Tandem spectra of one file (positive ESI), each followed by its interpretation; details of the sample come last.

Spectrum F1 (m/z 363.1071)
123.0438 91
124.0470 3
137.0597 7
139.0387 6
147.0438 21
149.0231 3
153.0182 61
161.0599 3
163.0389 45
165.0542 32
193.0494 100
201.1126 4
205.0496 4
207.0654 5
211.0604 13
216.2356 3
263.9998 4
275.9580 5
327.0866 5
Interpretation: Ion formula C18H19O8+; adduct and structure open. Estimated probability 1.00. tR 413 s.
Peak assignments: 123.0438 = C7H7O2+ | 137.0597 = C8H9O2+ | 139.0387 = C7H7O3+ | 147.0438 = C9H7O2+ | 153.0182 = C7H5O4+ | 163.0389 = C9H7O3+ | 165.0542 = C9H9O3+ loss of C9H10O5 | 193.0494 = C10H9O4+ loss of C8H10O4 | 207.0654 = C11H11O4+ loss of C7H8O4 | 211.0604 = C10H11O5+ loss of C8H8O3 | 327.0866 = C18H15O6+ loss of 2 H2O

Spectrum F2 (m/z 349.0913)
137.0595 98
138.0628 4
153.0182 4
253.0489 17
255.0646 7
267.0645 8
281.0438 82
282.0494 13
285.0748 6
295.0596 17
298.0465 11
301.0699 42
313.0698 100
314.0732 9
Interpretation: Ion C17H17O8+, likely [M+H]+ of C17H16O8; structure open. Estimated probability 0.99. tR 407 s.
Peak assignments: 137.0595 = C8H9O2+ | 153.0182 = C7H5O4+ loss of C10H12O4 | 253.0489 = C15H9O4+ loss of C2H8O4 | 255.0646 = C15H11O4+ loss of C2H6O4 | 267.0645 = C16H11O4+ loss of CH6O4 | 281.0438 = C16H9O5+ loss of CH8O3 | 285.0748 = C16H13O5+ loss of CH2O2 + H2O | 295.0596 = C17H11O5+ loss of 3 H2O | 298.0465 = C16H10O6+• | 301.0699 = C16H13O6+ loss of CH4O2 | 313.0698 = C17H13O6+ loss of 2 H2O

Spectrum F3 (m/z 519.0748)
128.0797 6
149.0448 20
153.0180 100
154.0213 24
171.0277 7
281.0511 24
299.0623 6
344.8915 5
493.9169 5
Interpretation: Ion C21H20NaO14+, likely [M+Na]+ of C21H20O14; structure open. Estimated probability 0.94. tR 414 s.
Possible structures for C21H20O14 [M+Na]+ (probability): 3,4-di-O-galloylquinic acid, O=C(OC1CC(O)(C(=O)O)CC(O)C1OC(=O)c1cc(O)c(O)c(O)c1)c1cc(O)c(O)c(O)c1, p=6% | O=C(OC1CC(O)(C(=O)O)CC(OC(=O)c2cc(O)c(O)c(O)c2)C1O)c1cc(O)c(O)c(O)c1, p=4% | other, p=90%
Peak assignments: 149.0448 = C5H9O5+ | 153.0180 = C7H5O4+ | 171.0277 = C7H7O5+ | 281.0511 = C9H13O10+

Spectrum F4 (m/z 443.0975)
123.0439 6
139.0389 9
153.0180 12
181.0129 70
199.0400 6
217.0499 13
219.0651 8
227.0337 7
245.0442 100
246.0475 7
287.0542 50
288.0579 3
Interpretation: Ion formula C22H19O10+; adduct and structure open. Estimated probability 0.93. tR 391 s.
Peak assignments: 123.0439 = C7H7O2+ | 139.0389 = C7H7O3+ | 153.0180 = C7H5O4+ | 181.0129 = C8H5O5+ | 217.0499 = C12H9O4+ | 219.0651 = C12H11O4+ | 227.0337 = C13H7O4+ | 245.0442 = C13H9O5+ loss of C9H10O5 | 287.0542 = C15H11O6+ loss of C7H8O4

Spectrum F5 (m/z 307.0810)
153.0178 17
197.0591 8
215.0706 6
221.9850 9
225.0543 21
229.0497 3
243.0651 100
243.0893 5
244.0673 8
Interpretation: Ion formula C15H15O7+; adduct and structure open. Estimated probability 0.96. tR 397 s.
Peak assignments: 153.0178 = C7H5O4+ loss of C8H10O3 | 197.0591 = C13H9O2+ loss of C2H6O5 | 215.0706 = C13H11O3+ loss of C2H4O4 | 225.0543 = C14H9O3+ loss of CH6O4 | 243.0651 = C14H11O4+ loss of CH2O2 + H2O

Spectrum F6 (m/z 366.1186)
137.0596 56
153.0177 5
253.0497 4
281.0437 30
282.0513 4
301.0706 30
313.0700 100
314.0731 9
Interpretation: Ion formula C17H20NO8+; adduct and structure open. Estimated probability 0.96. tR 401 s.
Peak assignments: 137.0596 = C8H9O2+ | 153.0177 = C7H5O4+ | 281.0437 = C16H9O5+ loss of CH11NO3 | 301.0706 = C16H13O6+ loss of CH7NO2 | 313.0700 = C17H13O6+ loss of 2 H2O + NH3

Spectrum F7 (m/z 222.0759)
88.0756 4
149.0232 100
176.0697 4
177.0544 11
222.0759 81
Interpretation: Ion formula C11H12NO4+; adduct and structure open. Estimated probability 1.00. tR 391 s.
Peak assignments: 149.0232 = C8H5O3+ loss of C3H7NO | 177.0544 = C10H9O3+ loss of CH3NO | 222.0759 = precursor

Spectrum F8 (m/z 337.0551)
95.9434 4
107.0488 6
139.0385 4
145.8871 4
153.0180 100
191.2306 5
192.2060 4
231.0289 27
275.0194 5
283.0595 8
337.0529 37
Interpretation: Tentative composition C15H13O9+. Estimated probability 0.68. tR 397 s.
Possible structures for C15H12O9 [M+H]+ (probability): O=C1c2c(O)cc(O)cc2OC(c2cc(O)c(O)c(O)c2)C1(O)O, p=46% | O=C(O)CC1OC(=O)C=C1C1Oc2cc(O)cc(O)c2C(=O)C1O, p=5% | other, p=49%
Peak assignments: 107.0488 = C7H7O+ | 139.0385 = C7H7O3+ loss of C8H6O6 | 153.0180 = C7H5O4+ loss of C8H8O5 | 231.0289 = C12H7O5+ loss of C3H6O4 | 275.0194 = C13H7O7+ loss of C2H6O2 | 337.0529 = precursor

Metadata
The study covers: Aspergillaceae sp., Meruliaceae sp.
MS platform: Q Exactive Plus
Sample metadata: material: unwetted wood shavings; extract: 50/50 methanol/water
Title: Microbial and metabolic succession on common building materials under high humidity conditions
